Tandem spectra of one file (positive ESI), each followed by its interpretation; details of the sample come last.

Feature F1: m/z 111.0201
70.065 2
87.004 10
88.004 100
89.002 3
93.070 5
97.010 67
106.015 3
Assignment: Unknown. Elutes at 13.9 min.

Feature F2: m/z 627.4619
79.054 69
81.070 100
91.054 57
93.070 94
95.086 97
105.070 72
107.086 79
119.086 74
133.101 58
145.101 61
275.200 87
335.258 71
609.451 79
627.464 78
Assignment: Best ion formula, uncertain: C39H63O6+. Estimated probability 0.76. Elutes at 13.9 min.

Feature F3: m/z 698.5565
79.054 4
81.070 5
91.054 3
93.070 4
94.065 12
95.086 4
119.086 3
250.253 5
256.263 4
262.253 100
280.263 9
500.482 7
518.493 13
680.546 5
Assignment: C40H76NO8+; most likely C40H75NO8 as [M+H]+. No structure assigned. Likely class: Sphingolipids. Estimated probability 0.99. Elutes at 13.9 min.

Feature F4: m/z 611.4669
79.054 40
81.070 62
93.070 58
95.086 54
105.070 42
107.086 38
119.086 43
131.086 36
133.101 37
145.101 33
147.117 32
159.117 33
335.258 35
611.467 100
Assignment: Ion formula C39H63O5+; adduct and structure open. Estimated probability 0.99. Elutes at 14.0 min.

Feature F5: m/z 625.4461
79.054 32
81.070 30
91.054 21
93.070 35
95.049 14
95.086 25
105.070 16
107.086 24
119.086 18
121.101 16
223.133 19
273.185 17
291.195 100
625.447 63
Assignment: Best ion formula, uncertain: C39H61O6+. Estimated probability 0.56. Elutes at 14.1 min.

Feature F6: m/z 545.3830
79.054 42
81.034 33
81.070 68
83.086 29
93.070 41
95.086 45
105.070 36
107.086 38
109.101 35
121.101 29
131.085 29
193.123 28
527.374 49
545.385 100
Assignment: Ion formula C33H53O6+; adduct and structure open. Estimated probability 0.94. Elutes at 14.1 min.

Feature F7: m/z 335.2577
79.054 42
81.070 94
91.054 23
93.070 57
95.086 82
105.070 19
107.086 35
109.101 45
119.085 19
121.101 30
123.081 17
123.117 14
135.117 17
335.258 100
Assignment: Ion formula C21H35O3+; adduct and structure open. Estimated probability 1.00. Elutes at 14.1 min.

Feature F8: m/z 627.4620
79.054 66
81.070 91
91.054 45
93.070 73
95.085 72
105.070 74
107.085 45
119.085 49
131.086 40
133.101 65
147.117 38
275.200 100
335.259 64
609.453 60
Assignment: Best ion formula, uncertain: C39H63O6+. Estimated probability 0.76. Elutes at 14.2 min.

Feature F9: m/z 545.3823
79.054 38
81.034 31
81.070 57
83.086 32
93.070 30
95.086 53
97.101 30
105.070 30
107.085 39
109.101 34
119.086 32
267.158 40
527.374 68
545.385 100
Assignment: Ion formula C33H53O6+; adduct and structure open. Estimated probability 0.94. Elutes at 14.3 min.

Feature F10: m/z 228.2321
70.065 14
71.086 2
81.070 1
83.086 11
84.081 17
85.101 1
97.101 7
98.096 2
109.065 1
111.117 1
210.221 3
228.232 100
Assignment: C14H30NO+; most likely C14H29NO as [M+H]+. No structure assigned. Estimated probability 0.97. Elutes at 14.3 min.
Chance of each structure for C14H29NO [M+H]+: N-tetradecylidenehydroxylamine, CCCCCCCCCCCCCC=NO: 0.15; other: 0.85

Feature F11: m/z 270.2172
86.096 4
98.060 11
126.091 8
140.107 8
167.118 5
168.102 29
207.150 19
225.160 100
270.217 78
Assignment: C14H28N3O2+; most likely C14H27N3O2 as [M+H]+. No structure assigned. Estimated probability 0.90. Elutes at 14.4 min.

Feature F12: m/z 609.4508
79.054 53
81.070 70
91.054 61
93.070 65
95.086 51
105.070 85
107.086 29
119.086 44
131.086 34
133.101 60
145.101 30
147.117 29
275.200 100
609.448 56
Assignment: Ion formula C39H61O5+; adduct and structure open. Estimated probability 0.93. Elutes at 14.5 min.

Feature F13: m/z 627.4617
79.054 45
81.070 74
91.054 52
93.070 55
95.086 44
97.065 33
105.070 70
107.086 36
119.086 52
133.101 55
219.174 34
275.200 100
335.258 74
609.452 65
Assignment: C39H63O6+; most likely C39H62O6 as [M+H]+. No structure assigned. Estimated probability 0.70. Elutes at 14.5 min.

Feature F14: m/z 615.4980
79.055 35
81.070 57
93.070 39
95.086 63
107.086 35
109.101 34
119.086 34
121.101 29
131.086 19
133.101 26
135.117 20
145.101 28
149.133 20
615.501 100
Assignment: Ion formula C39H67O5+; adduct and structure open. Likely class: Glycerolipids. Estimated probability 0.99. Elutes at 14.6 min.

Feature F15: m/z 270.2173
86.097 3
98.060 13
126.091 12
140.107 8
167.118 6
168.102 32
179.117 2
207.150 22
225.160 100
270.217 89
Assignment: C14H28N3O2+; most likely C14H27N3O2 as [M+H]+. No structure assigned. Estimated probability 0.90. Elutes at 14.8 min.

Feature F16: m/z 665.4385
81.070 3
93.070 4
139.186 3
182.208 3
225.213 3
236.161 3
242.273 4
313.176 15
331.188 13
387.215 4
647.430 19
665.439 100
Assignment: C34H66O10P+ fits the precursor and fragments; [M+H]+ of C34H65O10P. Structure not assigned. Elutes at 14.9 min.

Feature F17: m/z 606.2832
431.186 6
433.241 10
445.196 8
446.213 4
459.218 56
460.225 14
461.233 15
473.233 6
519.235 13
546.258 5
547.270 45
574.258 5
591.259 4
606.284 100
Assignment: Unknown. Elutes at 15.0 min.

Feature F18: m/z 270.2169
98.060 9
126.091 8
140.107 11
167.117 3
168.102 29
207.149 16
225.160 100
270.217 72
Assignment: C14H28N3O2+; most likely C14H27N3O2 as [M+H]+. No structure assigned. Estimated probability 0.90. Elutes at 15.0 min.

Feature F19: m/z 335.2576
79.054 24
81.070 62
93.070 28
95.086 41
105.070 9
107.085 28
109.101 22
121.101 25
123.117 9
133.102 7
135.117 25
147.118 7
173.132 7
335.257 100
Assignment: Ion formula C21H35O3+; adduct and structure open. Estimated probability 1.00. Elutes at 15.1 min.

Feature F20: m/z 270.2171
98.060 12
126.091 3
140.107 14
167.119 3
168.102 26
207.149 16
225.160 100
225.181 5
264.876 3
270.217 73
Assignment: C14H28N3O2+; most likely C14H27N3O2 as [M+H]+. No structure assigned. Estimated probability 0.90. Elutes at 15.2 min.

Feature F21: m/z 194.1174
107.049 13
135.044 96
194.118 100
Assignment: Ion formula C11H16NO2+; adduct and structure open. Estimated probability 0.99. Elutes at 15.3 min.

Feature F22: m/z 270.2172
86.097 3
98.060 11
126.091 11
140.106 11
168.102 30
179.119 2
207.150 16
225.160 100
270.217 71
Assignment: C14H28N3O2+; most likely C14H27N3O2 as [M+H]+. No structure assigned. Estimated probability 0.90. Elutes at 15.3 min.

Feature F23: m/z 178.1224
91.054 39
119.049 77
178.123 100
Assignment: Ion formula C11H16NO+; adduct and structure open. Estimated probability 1.00. Elutes at 15.4 min.
Chance of each structure for C11H16NO [M]+: trimethyl(phenacyl)azanium, C[N+](C)(C)CC(=O)c1ccccc1: 0.28; (2-formylphenyl)methyl-trimethylazanium, C[N+](C)(C)Cc1ccccc1C=O: 0.18; [(E)-2-(4-hydroxyphenyl)ethenyl]-trimethylazanium, C[N+](C)(C)C=Cc1ccc(O)cc1: 0.13; trimethyl-(4-methylbenzoyl)azanium, Cc1ccc(C(=O)[N+](C)(C)C)cc1: 0.05; other: 0.36

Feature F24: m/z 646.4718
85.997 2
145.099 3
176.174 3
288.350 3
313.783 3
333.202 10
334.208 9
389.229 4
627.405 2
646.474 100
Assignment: No annotation. Elutes at 15.5 min.

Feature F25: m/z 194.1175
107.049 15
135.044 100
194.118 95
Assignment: Ion formula C11H16NO2+; adduct and structure open. Estimated probability 0.99. Elutes at 15.5 min.

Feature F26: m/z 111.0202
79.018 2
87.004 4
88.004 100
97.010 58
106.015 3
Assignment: Unknown. Elutes at 15.5 min.

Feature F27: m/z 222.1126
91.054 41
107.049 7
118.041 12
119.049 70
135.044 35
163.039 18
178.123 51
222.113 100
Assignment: Ion formula C12H16NO3+; adduct and structure open. Estimated probability 1.00. Elutes at 15.6 min.

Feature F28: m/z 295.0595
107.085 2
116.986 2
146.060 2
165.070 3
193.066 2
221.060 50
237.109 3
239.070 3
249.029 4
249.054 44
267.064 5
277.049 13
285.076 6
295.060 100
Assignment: Ion formula C17H11O5+; adduct and structure open. Estimated probability 0.97. Elutes at 15.6 min.
Chance of each structure for C17H12O6 [M+H-H2O]+: O=C(O)C=Cc1cc(O)c2c(c1)C=Cc1cc(O)c(O)cc1O2: 0.06; O=C(O)c1cc(-c2ccc(O)c(O)c2)c2cc(O)c(O)cc2c1: 0.05; other: 0.89

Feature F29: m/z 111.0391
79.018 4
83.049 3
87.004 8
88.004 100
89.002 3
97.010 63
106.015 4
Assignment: Not annotated. Elutes at 15.6 min.

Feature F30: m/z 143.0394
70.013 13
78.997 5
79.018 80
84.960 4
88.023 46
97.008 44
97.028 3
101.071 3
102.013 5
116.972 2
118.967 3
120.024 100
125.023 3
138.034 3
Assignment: No confident match or formula. Elutes at 15.6 min.

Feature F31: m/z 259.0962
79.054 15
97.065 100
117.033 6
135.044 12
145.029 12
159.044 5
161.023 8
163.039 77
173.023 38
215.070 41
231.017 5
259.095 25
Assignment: Ion formula C15H15O4+; adduct and structure open. Estimated probability 0.99. Elutes at 15.7 min.

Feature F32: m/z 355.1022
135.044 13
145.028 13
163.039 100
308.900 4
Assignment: [M+H]+, C16H18O9, O=C(C=Cc1ccc(O)c(O)c1)OC1CC(O)(C(=O)O)CC(O)C1O, Chlorogenic Acid [level 2] Could also be Cryptochlorogenic acid (O=C(C=Cc1ccc(O)c(O)c1)OC1C(O)CC(O)(C(=O)O)CC1O). Compound class: Organic oxygen compounds / Organooxygen compounds. Elutes at 15.7 min.

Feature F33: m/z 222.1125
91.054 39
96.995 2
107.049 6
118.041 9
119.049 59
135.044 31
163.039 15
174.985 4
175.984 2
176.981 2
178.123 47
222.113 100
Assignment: Ion formula C12H16NO3+; adduct and structure open. Estimated probability 1.00. Elutes at 15.7 min.

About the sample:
Species: Solanum lycopersicum
Acquired on: Q Exactive
Material: Seedling
Time: 2 days post planting
Extract: methanol-water (1:1)
Method: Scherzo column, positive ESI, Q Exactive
Study: Tomato Endophyte Positive Mode
